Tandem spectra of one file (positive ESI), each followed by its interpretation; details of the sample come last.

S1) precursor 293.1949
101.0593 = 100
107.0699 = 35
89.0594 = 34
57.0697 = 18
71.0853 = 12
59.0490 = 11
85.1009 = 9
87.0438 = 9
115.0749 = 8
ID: C14H29O6+; most likely C14H28O6 as [M+H]+. No structure assigned. Estimated probability 0.96. Observed at 11.6 min.
Peak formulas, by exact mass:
115.0749 = C6H11O2+
107.0699 = C4H11O3+
101.0593 = C5H9O2+
89.0594 = C4H9O2+
87.0438 = C4H7O2+
85.1009 = C6H13+
71.0853 = C5H11+
59.0490 = C3H7O+
57.0697 = C4H9+

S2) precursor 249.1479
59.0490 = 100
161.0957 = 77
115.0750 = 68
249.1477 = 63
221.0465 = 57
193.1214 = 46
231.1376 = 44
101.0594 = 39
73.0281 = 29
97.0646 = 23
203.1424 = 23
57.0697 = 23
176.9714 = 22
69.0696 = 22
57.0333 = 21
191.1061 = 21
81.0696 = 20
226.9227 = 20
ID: The ion is C15H21O3+. Estimated probability 1.00. Observed at 11.6 min.
Peak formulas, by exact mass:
249.1477 = C15H21O3+ precursor
231.1376 = C15H19O2+ (H2O lost)
203.1424 = C14H19O+ (CH2O2 lost)
193.1214 = C12H17O2+ (C3H4O lost)
191.1061 = C12H15O2+ (C3H6O lost)
161.0957 = C11H13O+ (C4H8O2 lost)
115.0750 = C6H11O2+
101.0594 = C5H9O2+
97.0646 = C6H9O+
81.0696 = C6H9+
73.0281 = C3H5O2+
69.0696 = C5H9+
59.0490 = C3H7O+
57.0697 = C4H9+
57.0333 = C3H5O+

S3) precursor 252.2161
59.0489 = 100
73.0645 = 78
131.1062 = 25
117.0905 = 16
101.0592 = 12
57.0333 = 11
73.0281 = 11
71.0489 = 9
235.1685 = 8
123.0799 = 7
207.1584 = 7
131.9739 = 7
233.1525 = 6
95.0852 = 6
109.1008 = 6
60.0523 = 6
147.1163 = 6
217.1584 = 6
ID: C12H30NO4+; most likely C12H26O4 as [M+NH4]+. No structure assigned. Likely class: Organooxygen compounds. Estimated probability 0.95. Observed at 11.6 min.
Peak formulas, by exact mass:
207.1584 = C10H23O4+ (C2H7N lost)
131.1062 = C7H15O2+
123.0799 = C8H11O+
117.0905 = C6H13O2+
109.1008 = C8H13+
101.0592 = C5H9O2+
95.0852 = C7H11+
73.0645 = C4H9O+
73.0281 = C3H5O2+
71.0489 = C4H7O+
59.0489 = C3H7O+
57.0333 = C3H5O+

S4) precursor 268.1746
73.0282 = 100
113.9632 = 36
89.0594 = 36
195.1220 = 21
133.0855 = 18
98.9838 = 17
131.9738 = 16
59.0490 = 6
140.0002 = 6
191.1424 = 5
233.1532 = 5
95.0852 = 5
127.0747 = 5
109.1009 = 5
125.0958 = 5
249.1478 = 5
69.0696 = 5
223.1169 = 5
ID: C11H26NO6+; most likely C11H22O6 as [M+NH4]+. No structure assigned. Estimated probability 0.96. Observed at 11.6 min.
Peak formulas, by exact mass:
223.1169 = C9H19O6+ (C2H7N lost)
195.1220 = C8H19O5+ (C3H7NO lost)
133.0855 = C6H13O3+
127.0747 = C7H11O2+
125.0958 = C8H13O+
109.1009 = C8H13+
95.0852 = C7H11+
89.0594 = C4H9O2+
73.0282 = C3H5O2+
69.0696 = C5H9+
59.0490 = C3H7O+

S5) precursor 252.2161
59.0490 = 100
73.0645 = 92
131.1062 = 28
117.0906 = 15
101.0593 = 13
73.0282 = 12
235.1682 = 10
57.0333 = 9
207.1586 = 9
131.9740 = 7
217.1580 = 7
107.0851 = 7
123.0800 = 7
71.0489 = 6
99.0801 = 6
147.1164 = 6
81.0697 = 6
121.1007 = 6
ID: C12H30NO4+; most likely C12H26O4 as [M+NH4]+. No structure assigned. Likely class: Organooxygen compounds. Estimated probability 0.96. Observed at 11.6 min.
Peak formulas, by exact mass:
207.1586 = C10H23O4+ (C2H7N lost)
131.1062 = C7H15O2+
123.0800 = C8H11O+
121.1007 = C9H13+
117.0906 = C6H13O2+
107.0851 = C8H11+
101.0593 = C5H9O2+
99.0801 = C6H11O+
81.0697 = C6H9+
73.0645 = C4H9O+
73.0282 = C3H5O2+
71.0489 = C4H7O+
59.0490 = C3H7O+
57.0333 = C3H5O+

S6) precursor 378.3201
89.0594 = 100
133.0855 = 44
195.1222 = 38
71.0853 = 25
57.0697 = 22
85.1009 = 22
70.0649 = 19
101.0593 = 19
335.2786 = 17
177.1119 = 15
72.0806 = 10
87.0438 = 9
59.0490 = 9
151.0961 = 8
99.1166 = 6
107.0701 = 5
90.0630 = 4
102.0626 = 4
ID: The ion is C20H44NO5+. Likely class: Organooxygen compounds. Estimated probability 0.99. Observed at 11.6 min.
Peak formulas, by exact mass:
335.2786 = C18H39O5+ (C2H5N lost)
195.1222 = C8H19O5+
151.0961 = C6H15O4+
107.0701 = C4H11O3+
101.0593 = C5H9O2+
99.1166 = C7H15+
87.0438 = C4H7O2+
85.1009 = C6H13+
71.0853 = C5H11+
59.0490 = C3H7O+
57.0697 = C4H9+

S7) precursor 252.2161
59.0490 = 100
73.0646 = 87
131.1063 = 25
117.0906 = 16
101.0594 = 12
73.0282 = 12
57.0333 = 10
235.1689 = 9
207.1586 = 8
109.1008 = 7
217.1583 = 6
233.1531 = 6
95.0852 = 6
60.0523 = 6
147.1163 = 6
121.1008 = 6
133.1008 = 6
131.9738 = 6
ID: C12H30NO4+; most likely C12H26O4 as [M+NH4]+. No structure assigned. Likely class: Organooxygen compounds. Estimated probability 0.96. Observed at 11.7 min.
Peak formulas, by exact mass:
207.1586 = C10H23O4+ (C2H7N lost)
133.1008 = C10H13+
131.1063 = C7H15O2+
121.1008 = C9H13+
117.0906 = C6H13O2+
109.1008 = C8H13+
101.0594 = C5H9O2+
95.0852 = C7H11+
73.0646 = C4H9O+
73.0282 = C3H5O2+
59.0490 = C3H7O+
57.0333 = C3H5O+

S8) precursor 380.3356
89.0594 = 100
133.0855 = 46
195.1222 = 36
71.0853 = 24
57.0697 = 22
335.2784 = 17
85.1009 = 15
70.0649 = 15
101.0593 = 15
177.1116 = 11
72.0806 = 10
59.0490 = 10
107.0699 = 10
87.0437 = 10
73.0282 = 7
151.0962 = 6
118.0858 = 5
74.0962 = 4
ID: The ion is C20H46NO5+. Likely class: Organooxygen compounds. Estimated probability 1.00. Observed at 11.7 min.
Peak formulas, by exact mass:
335.2784 = C18H39O5+ (C2H7N lost)
195.1222 = C8H19O5+
151.0962 = C6H15O4+
107.0699 = C4H11O3+
101.0593 = C5H9O2+
87.0437 = C4H7O2+
85.1009 = C6H13+
73.0282 = C3H5O2+
71.0853 = C5H11+
59.0490 = C3H7O+
57.0697 = C4H9+

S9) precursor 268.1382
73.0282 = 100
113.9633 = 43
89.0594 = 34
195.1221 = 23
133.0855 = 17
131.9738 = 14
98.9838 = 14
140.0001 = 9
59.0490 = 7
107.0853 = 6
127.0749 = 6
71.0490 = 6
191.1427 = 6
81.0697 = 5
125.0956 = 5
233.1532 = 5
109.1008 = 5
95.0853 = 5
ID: C10H22NO7+; most likely C10H18O7 as [M+NH4]+. No structure assigned. Estimated probability 0.91. Observed at 11.7 min.
Peak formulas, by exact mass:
195.1221 = C8H19O5+ (C2H3NO2 lost)
133.0855 = C6H13O3+
127.0749 = C7H11O2+
125.0956 = C8H13O+
109.1008 = C8H13+
107.0853 = C8H11+
95.0853 = C7H11+
89.0594 = C4H9O2+
81.0697 = C6H9+
73.0282 = C3H5O2+
71.0490 = C4H7O+
59.0490 = C3H7O+

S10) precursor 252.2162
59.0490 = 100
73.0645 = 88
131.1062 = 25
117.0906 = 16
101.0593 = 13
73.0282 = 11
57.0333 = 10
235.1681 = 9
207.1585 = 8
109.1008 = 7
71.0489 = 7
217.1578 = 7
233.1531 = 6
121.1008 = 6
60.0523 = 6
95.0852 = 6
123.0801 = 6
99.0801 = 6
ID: C12H30NO4+; most likely C12H26O4 as [M+NH4]+. No structure assigned. Likely class: Organooxygen compounds. Estimated probability 0.96. Observed at 11.7 min.
Peak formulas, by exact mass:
207.1585 = C10H23O4+ (C2H7N lost)
131.1062 = C7H15O2+
123.0801 = C8H11O+
121.1008 = C9H13+
117.0906 = C6H13O2+
109.1008 = C8H13+
101.0593 = C5H9O2+
99.0801 = C6H11O+
95.0852 = C7H11+
73.0645 = C4H9O+
73.0282 = C3H5O2+
71.0489 = C4H7O+
59.0490 = C3H7O+
57.0333 = C3H5O+

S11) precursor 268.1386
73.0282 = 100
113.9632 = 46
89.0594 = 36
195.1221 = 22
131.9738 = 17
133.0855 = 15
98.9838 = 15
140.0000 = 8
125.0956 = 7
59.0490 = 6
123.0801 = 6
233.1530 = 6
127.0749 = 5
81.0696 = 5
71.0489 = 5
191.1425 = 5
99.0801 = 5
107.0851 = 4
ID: C10H22NO7+; most likely C10H18O7 as [M+NH4]+. No structure assigned. Estimated probability 0.91. Observed at 11.7 min.
Peak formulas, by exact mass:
195.1221 = C8H19O5+ (C2H3NO2 lost)
133.0855 = C6H13O3+
127.0749 = C7H11O2+
125.0956 = C8H13O+
123.0801 = C8H11O+
107.0851 = C8H11+
99.0801 = C6H11O+
89.0594 = C4H9O2+
81.0696 = C6H9+
73.0282 = C3H5O2+
71.0489 = C4H7O+
59.0490 = C3H7O+

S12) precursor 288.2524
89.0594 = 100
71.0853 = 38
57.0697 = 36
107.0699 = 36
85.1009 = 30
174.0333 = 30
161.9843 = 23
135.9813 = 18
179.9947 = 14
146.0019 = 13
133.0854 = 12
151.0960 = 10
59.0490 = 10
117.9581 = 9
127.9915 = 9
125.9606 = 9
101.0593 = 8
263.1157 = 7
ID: The ion is C16H34NO3+. Estimated probability 0.98. Observed at 11.7 min.
Peak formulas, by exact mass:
107.0699 = C4H11O3+
101.0593 = C5H9O2+
85.1009 = C6H13+
71.0853 = C5H11+
59.0490 = C3H7O+
57.0697 = C4H9+

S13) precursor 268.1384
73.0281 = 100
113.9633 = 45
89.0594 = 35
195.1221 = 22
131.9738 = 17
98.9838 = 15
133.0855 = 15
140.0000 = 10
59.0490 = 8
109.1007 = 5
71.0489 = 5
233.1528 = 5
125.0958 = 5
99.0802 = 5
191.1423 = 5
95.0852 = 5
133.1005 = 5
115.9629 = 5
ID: C10H22NO7+; most likely C10H18O7 as [M+NH4]+. No structure assigned. Estimated probability 0.91. Observed at 11.7 min.
Peak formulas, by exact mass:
195.1221 = C8H19O5+ (C2H3NO2 lost)
133.0855 = C6H13O3+
125.0958 = C8H13O+
109.1007 = C8H13+
99.0802 = C6H11O+
95.0852 = C7H11+
89.0594 = C4H9O2+
73.0281 = C3H5O2+
71.0489 = C4H7O+
59.0490 = C3H7O+

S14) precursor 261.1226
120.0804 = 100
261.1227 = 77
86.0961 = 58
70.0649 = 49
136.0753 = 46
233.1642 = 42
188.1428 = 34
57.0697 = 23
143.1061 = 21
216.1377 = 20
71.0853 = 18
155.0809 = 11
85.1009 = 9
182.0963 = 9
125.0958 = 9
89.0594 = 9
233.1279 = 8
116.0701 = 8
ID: The ion is C14H17N2O3+. Likely class: Carboxylic acids and derivatives. Estimated probability 1.00. Observed at 11.7 min.
Peak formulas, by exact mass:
261.1227 = C14H17N2O3+ precursor
233.1279 = C13H17N2O2+ (CO lost)
182.0963 = C13H12N+ (CH5NO3 lost)
155.0809 = C7H11N2O2+
136.0753 = C8H10NO+
125.0958 = C8H13O+
120.0804 = C8H10N+
116.0701 = C5H10NO2+
86.0961 = C5H12N+
85.1009 = C6H13+
71.0853 = C5H11+
70.0649 = C4H8N+
57.0697 = C4H9+

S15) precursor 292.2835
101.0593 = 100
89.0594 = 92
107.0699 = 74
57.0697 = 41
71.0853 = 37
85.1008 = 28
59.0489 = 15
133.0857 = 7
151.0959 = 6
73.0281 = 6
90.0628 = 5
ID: C16H38NO3+; most likely C16H34O3 as [M+NH4]+. No structure assigned. Likely class: Organooxygen compounds. Estimated probability 0.98. Observed at 11.7 min.
Structure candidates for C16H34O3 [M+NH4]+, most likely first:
2-(2-dodecoxyethoxy)ethanol, CCCCCCCCCCCCOCCOCCO: 10%
other: 90%
Peak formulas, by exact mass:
107.0699 = C4H11O3+
101.0593 = C5H9O2+
85.1008 = C6H13+
73.0281 = C3H5O2+
71.0853 = C5H11+
59.0489 = C3H7O+
57.0697 = C4H9+

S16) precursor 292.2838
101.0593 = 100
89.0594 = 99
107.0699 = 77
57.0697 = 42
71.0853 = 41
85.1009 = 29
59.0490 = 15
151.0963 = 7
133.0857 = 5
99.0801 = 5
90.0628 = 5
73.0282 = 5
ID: C16H38NO3+; most likely C16H34O3 as [M+NH4]+. No structure assigned. Likely class: Organooxygen compounds. Estimated probability 0.98. Observed at 11.8 min.
Structure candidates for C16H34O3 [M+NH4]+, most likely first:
2-(2-dodecoxyethoxy)ethanol, CCCCCCCCCCCCOCCOCCO: 10%
other: 90%
Peak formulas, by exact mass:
107.0699 = C4H11O3+
101.0593 = C5H9O2+
99.0801 = C6H11O+
85.1009 = C6H13+
73.0282 = C3H5O2+
71.0853 = C5H11+
59.0490 = C3H7O+
57.0697 = C4H9+

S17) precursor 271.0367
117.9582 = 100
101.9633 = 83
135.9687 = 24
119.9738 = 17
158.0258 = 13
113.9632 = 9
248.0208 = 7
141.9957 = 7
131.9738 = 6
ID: Unknown. Observed at 11.8 min.

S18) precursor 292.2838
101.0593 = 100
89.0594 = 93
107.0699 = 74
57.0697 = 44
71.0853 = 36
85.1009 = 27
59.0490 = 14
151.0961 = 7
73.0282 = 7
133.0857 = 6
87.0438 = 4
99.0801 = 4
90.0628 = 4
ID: C16H38NO3+; most likely C16H34O3 as [M+NH4]+. No structure assigned. Likely class: Organooxygen compounds. Estimated probability 0.98. Observed at 11.8 min.
Structure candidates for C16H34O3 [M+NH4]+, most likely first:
2-(2-dodecoxyethoxy)ethanol, CCCCCCCCCCCCOCCOCCO: 10%
other: 90%
Peak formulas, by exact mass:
107.0699 = C4H11O3+
101.0593 = C5H9O2+
99.0801 = C6H11O+
87.0438 = C4H7O2+
85.1009 = C6H13+
73.0282 = C3H5O2+
71.0853 = C5H11+
59.0490 = C3H7O+
57.0697 = C4H9+

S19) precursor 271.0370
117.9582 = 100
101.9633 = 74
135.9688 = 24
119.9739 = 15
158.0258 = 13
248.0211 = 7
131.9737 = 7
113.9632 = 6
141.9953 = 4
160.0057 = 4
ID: No confident match or formula. Observed at 11.8 min.

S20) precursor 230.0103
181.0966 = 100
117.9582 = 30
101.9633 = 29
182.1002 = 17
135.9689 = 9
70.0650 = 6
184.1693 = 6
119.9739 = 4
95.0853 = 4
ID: Unknown. Observed at 11.8 min.

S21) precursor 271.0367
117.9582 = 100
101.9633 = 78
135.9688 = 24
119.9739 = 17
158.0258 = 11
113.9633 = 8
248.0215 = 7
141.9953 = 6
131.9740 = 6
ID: Unassigned. Observed at 11.8 min.

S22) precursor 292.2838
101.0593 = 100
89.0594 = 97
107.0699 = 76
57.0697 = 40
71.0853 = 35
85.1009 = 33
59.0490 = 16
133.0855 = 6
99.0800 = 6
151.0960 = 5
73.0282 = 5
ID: C16H38NO3+; most likely C16H34O3 as [M+NH4]+. No structure assigned. Likely class: Organooxygen compounds. Estimated probability 0.98. Observed at 11.8 min.
Structure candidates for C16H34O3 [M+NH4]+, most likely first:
2-(2-dodecoxyethoxy)ethanol, CCCCCCCCCCCCOCCOCCO: 10%
other: 90%
Peak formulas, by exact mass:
107.0699 = C4H11O3+
101.0593 = C5H9O2+
99.0800 = C6H11O+
85.1009 = C6H13+
73.0282 = C3H5O2+
71.0853 = C5H11+
59.0490 = C3H7O+
57.0697 = C4H9+

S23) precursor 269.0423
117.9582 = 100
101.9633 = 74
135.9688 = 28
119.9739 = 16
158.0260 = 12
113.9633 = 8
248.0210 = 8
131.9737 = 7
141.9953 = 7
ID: No confident match or formula. Observed at 11.8 min.

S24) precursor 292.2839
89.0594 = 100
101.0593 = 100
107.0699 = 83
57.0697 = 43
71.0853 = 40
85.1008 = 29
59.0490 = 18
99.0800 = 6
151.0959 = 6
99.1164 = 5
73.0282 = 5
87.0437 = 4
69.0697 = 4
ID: C16H38NO3+; most likely C16H34O3 as [M+NH4]+. No structure assigned. Likely class: Organooxygen compounds. Estimated probability 0.98. Observed at 11.8 min.
Structure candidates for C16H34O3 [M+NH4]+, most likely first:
2-(2-dodecoxyethoxy)ethanol, CCCCCCCCCCCCOCCOCCO: 10%
other: 90%
Peak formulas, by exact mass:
107.0699 = C4H11O3+
101.0593 = C5H9O2+
99.1164 = C7H15+
99.0800 = C6H11O+
87.0437 = C4H7O2+
85.1008 = C6H13+
73.0282 = C3H5O2+
71.0853 = C5H11+
69.0697 = C5H9+
59.0490 = C3H7O+
57.0697 = C4H9+

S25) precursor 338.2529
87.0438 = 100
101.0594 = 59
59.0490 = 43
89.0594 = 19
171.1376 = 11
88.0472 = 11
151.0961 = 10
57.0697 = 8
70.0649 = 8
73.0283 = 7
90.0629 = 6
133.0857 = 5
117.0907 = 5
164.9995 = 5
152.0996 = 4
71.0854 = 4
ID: C16H36NO6+; most likely C16H32O6 as [M+NH4]+. No structure assigned. Estimated probability 0.90. Observed at 11.8 min.
Peak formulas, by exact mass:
171.1376 = C10H19O2+
151.0961 = C6H15O4+
133.0857 = C6H13O3+
117.0907 = C6H13O2+
101.0594 = C5H9O2+
89.0594 = C4H9O2+
87.0438 = C4H7O2+
73.0283 = C3H5O2+
71.0854 = C5H11+
59.0490 = C3H7O+
57.0697 = C4H9+

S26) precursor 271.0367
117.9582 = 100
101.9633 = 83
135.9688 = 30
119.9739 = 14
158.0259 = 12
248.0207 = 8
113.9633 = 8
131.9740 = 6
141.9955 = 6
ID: No annotation. Observed at 11.8 min.

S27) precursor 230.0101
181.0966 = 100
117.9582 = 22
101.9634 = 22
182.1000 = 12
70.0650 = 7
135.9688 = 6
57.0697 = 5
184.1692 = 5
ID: Unassigned. Observed at 11.8 min.

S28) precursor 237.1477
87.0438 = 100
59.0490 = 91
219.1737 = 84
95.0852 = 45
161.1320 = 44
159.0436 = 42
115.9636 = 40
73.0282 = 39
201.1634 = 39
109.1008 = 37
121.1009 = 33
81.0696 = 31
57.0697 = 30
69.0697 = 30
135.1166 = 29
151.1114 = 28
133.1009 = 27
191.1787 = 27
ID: C14H21O3+; most likely C14H20O3 as [M+H]+. No structure assigned. Estimated probability 0.95. Observed at 11.8 min.
Peak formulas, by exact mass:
161.1320 = C12H17+ (C2H4O3 lost)
151.1114 = C10H15O+ (C4H6O2 lost)
135.1166 = C10H15+
133.1009 = C10H13+
121.1009 = C9H13+
109.1008 = C8H13+
95.0852 = C7H11+
87.0438 = C4H7O2+
81.0696 = C6H9+
73.0282 = C3H5O2+
69.0697 = C5H9+
59.0490 = C3H7O+
57.0697 = C4H9+

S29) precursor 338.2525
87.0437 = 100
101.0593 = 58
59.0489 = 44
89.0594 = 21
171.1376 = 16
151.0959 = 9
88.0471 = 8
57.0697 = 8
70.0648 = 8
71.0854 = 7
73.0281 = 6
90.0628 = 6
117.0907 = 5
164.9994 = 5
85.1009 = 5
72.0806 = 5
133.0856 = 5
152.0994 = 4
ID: C16H36NO6+; most likely C16H32O6 as [M+NH4]+. No structure assigned. Estimated probability 0.91. Observed at 11.9 min.
Peak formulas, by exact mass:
171.1376 = C10H19O2+
151.0959 = C6H15O4+
133.0856 = C6H13O3+
117.0907 = C6H13O2+
101.0593 = C5H9O2+
89.0594 = C4H9O2+
87.0437 = C4H7O2+
85.1009 = C6H13+
73.0281 = C3H5O2+
71.0854 = C5H11+
59.0489 = C3H7O+
57.0697 = C4H9+

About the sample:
Sample origin: Archangium primigenium
MS platform: Orbitrap Fusion
Method: Orbitrap Fusion
Dataset: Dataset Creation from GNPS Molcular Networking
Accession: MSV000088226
